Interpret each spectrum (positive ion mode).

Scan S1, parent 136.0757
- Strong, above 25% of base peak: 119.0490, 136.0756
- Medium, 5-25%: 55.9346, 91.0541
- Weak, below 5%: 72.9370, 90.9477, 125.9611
Assigned ions: 119.0490 C8H7O+, 91.0541 C7H7+. Composition C8H10NO+; not identified further. Confidence 1.00. tR 128 s.

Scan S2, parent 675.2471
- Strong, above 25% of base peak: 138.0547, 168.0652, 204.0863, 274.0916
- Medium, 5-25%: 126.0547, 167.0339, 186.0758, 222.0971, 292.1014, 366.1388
3'-SLN, CC(=O)NC1C(O)OC(CO)C(OC2OC(CO)C(O)C(OC3(C(=O)O)CC(O)C(NC(C)=O)C(C(O)C(O)CO)O3)C2O)C1O or a close isomer (C25H42N2O19, [M+H]+). Confidence 1.00. tR 130 s.

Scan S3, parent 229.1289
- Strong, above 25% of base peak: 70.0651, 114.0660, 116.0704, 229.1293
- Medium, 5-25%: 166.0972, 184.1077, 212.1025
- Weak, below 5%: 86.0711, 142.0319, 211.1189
Main product ions: 166.0972 C8H12N3O+, 116.0704 C5H10NO2+, 114.0660 C4H8N3O+, 70.0651 C4H8N+. Level 2: N(delta)-(5-Methyl-4-oxo-2-imidazolin-2-yl)ornithine | C9H16N4O3 | [M+H]+ | CC1N=C(NCCCC(N)C(=O)O)NC1=O The isomer Cc1[nH]c(NCCCC(N)C(=O)O)nc1O fits about as well. tR 130 s.

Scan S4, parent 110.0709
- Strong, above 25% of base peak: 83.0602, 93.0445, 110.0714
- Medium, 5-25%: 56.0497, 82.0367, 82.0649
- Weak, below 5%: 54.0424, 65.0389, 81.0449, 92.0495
Composition C5H8N3+; not identified further. Confidence 1.00. tR 132 s.

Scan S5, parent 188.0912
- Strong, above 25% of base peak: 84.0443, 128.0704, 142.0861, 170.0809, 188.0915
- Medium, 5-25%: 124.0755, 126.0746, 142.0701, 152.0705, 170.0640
Ion C8H14NO4+, likely [M+H]+ of C8H13NO4; structure open. Likely class: Carboxylic acids and derivatives. Confidence 0.84. tR 136 s.

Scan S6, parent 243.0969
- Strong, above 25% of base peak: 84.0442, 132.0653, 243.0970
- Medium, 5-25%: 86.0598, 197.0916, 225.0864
Composition C10H15N2O5+; not identified further. Likely class: Carboxylic acids and derivatives. Confidence 1.00. tR 140 s.

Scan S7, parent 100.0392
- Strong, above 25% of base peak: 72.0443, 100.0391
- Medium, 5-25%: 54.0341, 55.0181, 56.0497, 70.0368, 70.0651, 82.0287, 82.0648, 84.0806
Ion C4H6NO2+, likely [M+H]+ of C4H5NO2; structure open. Confidence 0.95. tR 141 s.
Ranked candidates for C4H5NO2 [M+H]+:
Succinimide, O=C1CCC(=O)N1 (17%)
5-iminooxolan-2-one, N=C1CCC(=O)O1 (12%)
something else (71%)

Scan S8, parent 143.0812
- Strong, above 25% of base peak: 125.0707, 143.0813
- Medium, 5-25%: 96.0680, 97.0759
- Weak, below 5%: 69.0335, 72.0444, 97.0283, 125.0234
Ion C6H11N2O2+, likely [M+H]+ of C6H10N2O2; structure open. Confidence 0.94. tR 144 s.
Ranked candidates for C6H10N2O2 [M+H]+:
[5-(hydrazinylmethyl)furan-2-yl]methanol, NNCc1ccc(CO)o1 (10%)
1-(1-methylimidazol-4-yl)ethane-1,2-diol, Cn1cnc(C(O)CO)c1 (9%)
something else (81%)

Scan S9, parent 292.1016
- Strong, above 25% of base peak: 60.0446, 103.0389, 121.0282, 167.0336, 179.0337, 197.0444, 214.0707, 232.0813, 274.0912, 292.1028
Composition C11H18NO8+; not identified further. Likely class: Organooxygen compounds. Confidence 1.00. tR 144 s.

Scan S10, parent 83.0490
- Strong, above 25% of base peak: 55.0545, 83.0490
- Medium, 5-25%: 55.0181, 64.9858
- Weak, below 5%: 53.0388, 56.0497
Composition C5H7O+; not identified further. Confidence 1.00. tR 145 s.

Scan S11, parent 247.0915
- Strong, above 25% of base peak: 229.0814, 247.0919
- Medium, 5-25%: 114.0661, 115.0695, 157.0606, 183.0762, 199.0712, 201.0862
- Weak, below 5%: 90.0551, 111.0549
Ion C9H15N2O6+, likely [M+H]+ of C9H14N2O6; structure open. Confidence 0.86. tR 146 s.

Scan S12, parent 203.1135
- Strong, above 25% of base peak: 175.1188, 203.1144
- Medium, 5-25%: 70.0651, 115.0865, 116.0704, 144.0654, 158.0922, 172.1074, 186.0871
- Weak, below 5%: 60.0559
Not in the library, but it fragments like C4:0 N-Acyl Arginine (CCCC(=O)NC(CCCN=C(N)N)C(=O)O) offset by -42.0470 = -C3H6. Formula C7H14N4O3, [M+H]+. The formula is firmer than the structure. tR 149 s.

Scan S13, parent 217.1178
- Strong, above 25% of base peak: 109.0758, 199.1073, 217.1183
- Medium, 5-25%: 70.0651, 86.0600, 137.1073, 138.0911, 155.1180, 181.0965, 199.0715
Ion C9H17N2O4+, likely [M+H]+ of C9H16N2O4; structure open. Confidence 0.82. tR 151 s.

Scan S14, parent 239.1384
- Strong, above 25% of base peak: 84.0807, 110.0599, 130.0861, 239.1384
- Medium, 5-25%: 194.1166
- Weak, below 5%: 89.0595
Fragment formulas: 130.0861 C6H12NO2+, 84.0807 C5H10N+. Ion C12H19N2O3+, likely [M+H]+ of C12H18N2O3; structure open. Confidence 0.94. tR 154 s.
Ranked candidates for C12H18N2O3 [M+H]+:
2-amino-6-(2-methyl-4-oxopyridin-1-yl)hexanoic acid, Cc1cc(=O)ccn1CCCCC(N)C(=O)O (14%)
NC(CCCCNc1ccc(O)cc1)C(=O)O (in silico) (3%)
something else (83%)

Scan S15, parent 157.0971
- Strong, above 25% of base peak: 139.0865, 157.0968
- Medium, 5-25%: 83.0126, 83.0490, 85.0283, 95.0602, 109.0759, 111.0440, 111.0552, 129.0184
Composition C7H13N2O2+; not identified further. Confidence 1.00. tR 156 s.

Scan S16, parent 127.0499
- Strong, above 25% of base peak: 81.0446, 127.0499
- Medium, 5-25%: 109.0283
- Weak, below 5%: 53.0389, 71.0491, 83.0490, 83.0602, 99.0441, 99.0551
Fragments: 99.0551 C4H7N2O+, 81.0446 C4H5N2+. Composition C5H7N2O2+; not identified further. Confidence 1.00. tR 156 s.

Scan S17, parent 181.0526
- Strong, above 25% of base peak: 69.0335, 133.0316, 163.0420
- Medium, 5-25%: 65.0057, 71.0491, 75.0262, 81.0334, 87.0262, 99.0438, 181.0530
Fragment formulas: 163.0420 C6H11O3S+, 69.0335 C4H5O+. Ion C6H13O4S+, likely [M+H]+ of C6H12O4S; structure open. Confidence 0.71. tR 157 s.

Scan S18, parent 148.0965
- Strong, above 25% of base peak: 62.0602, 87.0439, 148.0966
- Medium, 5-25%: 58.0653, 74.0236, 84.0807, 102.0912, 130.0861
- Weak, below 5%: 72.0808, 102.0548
Composition C6H14NO3+; not identified further. Confidence 1.00. tR 158 s.

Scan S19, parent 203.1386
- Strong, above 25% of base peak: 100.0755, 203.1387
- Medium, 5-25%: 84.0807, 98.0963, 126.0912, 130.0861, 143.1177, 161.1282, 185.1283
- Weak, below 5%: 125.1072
Composition C9H19N2O3+; not identified further. Confidence 0.99. tR 159 s.

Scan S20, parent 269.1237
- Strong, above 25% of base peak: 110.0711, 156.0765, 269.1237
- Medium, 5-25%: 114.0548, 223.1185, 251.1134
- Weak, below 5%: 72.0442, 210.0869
Putatively N-Acetyl-L-carnosine (C11H16N4O4, [M+H]+): CC(=O)NCCC(=O)NC(Cc1cnc[nH]1)C(=O)O. Compound class: Organic acids and derivatives > Peptidomimetics. tR 159 s.

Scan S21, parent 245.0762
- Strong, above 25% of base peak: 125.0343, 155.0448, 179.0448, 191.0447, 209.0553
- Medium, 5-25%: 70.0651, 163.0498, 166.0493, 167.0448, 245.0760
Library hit: Pseudouridine; C9H12N2O6; [M+H]+; OCC1OC(c2cnc(O)nc2O)C(O)C1O. Class: Nucleosides, nucleotides, and analogues / Nucleoside and nucleotide analogues. tR 159 s.

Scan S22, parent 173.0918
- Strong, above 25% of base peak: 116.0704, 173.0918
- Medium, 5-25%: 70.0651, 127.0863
Glycyl-L-proline, NCC(=O)N1CCCC1C(=O)O or a close isomer (C7H12N2O3, [M+H]+). Likely class: Carboxylic acids and derivatives. Confidence 0.90. tR 160 s.
Ranked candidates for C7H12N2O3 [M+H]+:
Glycyl-L-proline, NCC(=O)N1CCCC1C(=O)O (90%)
something else (10%)

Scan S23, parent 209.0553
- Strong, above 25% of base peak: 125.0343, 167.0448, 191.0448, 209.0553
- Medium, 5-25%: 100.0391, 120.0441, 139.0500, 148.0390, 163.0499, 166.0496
Composition C9H9N2O4+; not identified further. Confidence 0.99. tR 160 s.

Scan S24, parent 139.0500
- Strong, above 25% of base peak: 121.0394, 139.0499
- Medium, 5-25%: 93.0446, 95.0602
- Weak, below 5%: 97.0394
Neutral losses: H2O (water) to 121.0394, CO2 (carbon dioxide) to 95.0602, CH2O2 (formic acid (or H2O + CO)) to 93.0446. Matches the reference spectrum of Urocanic acid. Formula C6H6N2O2, ion [M+H]+, structure c1nc(C=CC(=O)O)c[nH]1. Compound class: Organoheterocyclic compounds / Azoles. tR 160 s.

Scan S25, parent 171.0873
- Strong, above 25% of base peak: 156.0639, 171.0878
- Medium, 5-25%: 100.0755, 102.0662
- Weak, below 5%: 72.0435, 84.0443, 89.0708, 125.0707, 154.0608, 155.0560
Composition C6H11N4O2+; not identified further. Confidence 1.00. tR 162 s.

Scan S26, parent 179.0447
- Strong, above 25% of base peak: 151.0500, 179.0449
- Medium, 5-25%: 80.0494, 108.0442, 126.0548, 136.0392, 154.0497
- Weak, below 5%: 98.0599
Composition C8H7N2O3+; not identified further. Confidence 0.99. tR 162 s.

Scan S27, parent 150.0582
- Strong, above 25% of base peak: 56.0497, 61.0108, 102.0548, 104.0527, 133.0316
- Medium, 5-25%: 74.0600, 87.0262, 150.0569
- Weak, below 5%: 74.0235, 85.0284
Peaks explained: 133.0316 C5H9O2S+, 104.0527 C4H10NS+, 56.0497 C3H6N+. [M+H]+ of Methionine (C5H11NO2S); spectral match. CSCCC(N)C(=O)O. Compound class: Organic acids and derivatives > Carboxylic acids and derivatives. tR 162 s.

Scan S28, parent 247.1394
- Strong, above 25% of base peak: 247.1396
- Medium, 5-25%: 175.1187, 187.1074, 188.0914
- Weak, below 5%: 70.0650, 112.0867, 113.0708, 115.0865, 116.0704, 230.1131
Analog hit: a known compound | CCC(=O)NC(CCCN=C(N)N)C(=O)O | [M+H]+ | delta +15.9949 | +O. So [M+H]+ of C9H18N4O4. Probably an extra oxygen (hydroxylated or oxidized form); the site is not known. Treat the relationship as a lead only. tR 164 s.

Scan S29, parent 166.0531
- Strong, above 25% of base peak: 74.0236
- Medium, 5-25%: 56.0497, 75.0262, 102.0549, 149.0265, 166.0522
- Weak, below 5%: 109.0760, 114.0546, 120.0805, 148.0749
Neutral formula C5H11NO3S ([M+H]+); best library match Methionine sulfoxide, SMILES CS(=O)CCC(N)C(=O)O. A positional isomer or stereoisomer could give the same spectrum. Class: Organic acids and derivatives > Carboxylic acids and derivatives. tR 165 s.

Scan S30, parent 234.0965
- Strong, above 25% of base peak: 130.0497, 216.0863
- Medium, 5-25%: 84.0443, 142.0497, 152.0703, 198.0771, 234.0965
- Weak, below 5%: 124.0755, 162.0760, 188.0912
Main product ions: 216.0863 C9H14NO5+, 162.0760 C6H12NO4+, 152.0703 C8H10NO2+, 142.0497 C6H8NO3+, 130.0497 C5H8NO3+, 84.0443 C4H6NO+. Ion C9H16NO6+, likely [M+H]+ of C9H15NO6; structure open. Confidence 0.97. tR 166 s.
Ranked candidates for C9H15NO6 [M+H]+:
O=C(O)C1CCC(=O)N1CC(O)C(O)CO (in silico) (11%)
O=C(O)C1CC(=O)N(C(CO)(CO)CO)C1 (4%)
something else (85%)

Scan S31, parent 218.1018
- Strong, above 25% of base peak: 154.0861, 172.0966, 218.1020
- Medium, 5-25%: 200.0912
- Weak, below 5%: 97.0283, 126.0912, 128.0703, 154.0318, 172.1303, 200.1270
Ion C9H16NO5+, likely [M+H]+ of C9H15NO5; structure open. Likely class: Carboxylic acids and derivatives. Confidence 0.94. tR 168 s.
Ranked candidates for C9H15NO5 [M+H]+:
6-amino-3,3-dimethyl-2-oxoheptanedioic acid, CC(C)(CCC(N)C(=O)O)C(=O)C(=O)O (12%)
NC(CCCCCC(=O)C(=O)O)C(=O)O (in silico) (8%)
2-amino-8-hydroxy-6,7-dioxononanoic acid, CC(O)C(=O)C(=O)CCCC(N)C(=O)O (5%)
something else (75%)

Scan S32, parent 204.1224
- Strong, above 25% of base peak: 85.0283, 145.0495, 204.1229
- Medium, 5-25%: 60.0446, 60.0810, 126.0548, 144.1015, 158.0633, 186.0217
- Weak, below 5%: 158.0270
Fragments: 145.0495 C6H9O4+, 85.0283 C4H5O2+. Composition C9H18NO4+; not identified further. Likely class: Carboxylic acids and derivatives. Confidence 1.00. tR 169 s.

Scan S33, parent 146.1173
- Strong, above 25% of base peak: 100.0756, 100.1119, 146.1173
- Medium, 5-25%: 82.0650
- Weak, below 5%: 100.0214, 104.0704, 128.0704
Fragment formulas: 100.1119 C6H14N+, 100.0756 C5H10NO+, 82.0650 C5H8N+. Composition C7H16NO2+; not identified further. Likely class: Carboxylic acids and derivatives. Confidence 1.00. tR 172 s.

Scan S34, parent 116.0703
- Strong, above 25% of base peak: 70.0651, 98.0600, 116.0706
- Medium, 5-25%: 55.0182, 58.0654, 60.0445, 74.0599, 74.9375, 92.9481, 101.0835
Ion C5H10NO2+, likely [M+H]+ of C5H9NO2; structure open. Confidence 0.84. tR 174 s.

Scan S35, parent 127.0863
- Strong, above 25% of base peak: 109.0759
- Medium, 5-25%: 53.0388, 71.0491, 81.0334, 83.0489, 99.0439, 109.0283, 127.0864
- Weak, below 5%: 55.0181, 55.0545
Composition C6H11N2O+; not identified further. Possibly formed in the source. Confidence 1.00. tR 175 s.

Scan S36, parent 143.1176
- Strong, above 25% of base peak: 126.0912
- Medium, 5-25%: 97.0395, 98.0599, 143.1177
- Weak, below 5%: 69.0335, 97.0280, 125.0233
Fragments: 126.0912 C7H12NO+, 98.0599 C5H8NO+. Composition C7H15N2O+; not identified further. Confidence 1.00. tR 176 s.

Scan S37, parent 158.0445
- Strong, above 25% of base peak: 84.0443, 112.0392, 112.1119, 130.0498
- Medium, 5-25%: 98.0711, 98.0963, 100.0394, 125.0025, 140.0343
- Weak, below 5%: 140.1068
Peaks explained: 130.0498 C5H8NO3+, 112.0392 C5H6NO2+, 100.0394 C4H6NO2+, 84.0443 C4H6NO+. Composition C6H8NO4+; not identified further. Confidence 1.00. tR 176 s.
Ranked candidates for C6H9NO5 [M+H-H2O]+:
succinylglycine, O=C(O)CCC(=O)NCC(=O)O (40%)
something else (60%)

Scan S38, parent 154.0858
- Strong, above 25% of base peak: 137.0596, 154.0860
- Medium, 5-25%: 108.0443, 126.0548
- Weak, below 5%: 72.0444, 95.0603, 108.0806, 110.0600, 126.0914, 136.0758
Main product ions: 137.0596 C8H9O2+, 136.0758 C8H10NO+, 126.0548 C6H8NO2+, 110.0600 C6H8NO+, 108.0806 C7H10N+, 108.0443 C6H6NO+. Composition C8H12NO2+; not identified further. Confidence 1.00. tR 177 s.

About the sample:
Organism or sample type: Homo sapiens
Treatment: nonsmokers
Material: urine
Method: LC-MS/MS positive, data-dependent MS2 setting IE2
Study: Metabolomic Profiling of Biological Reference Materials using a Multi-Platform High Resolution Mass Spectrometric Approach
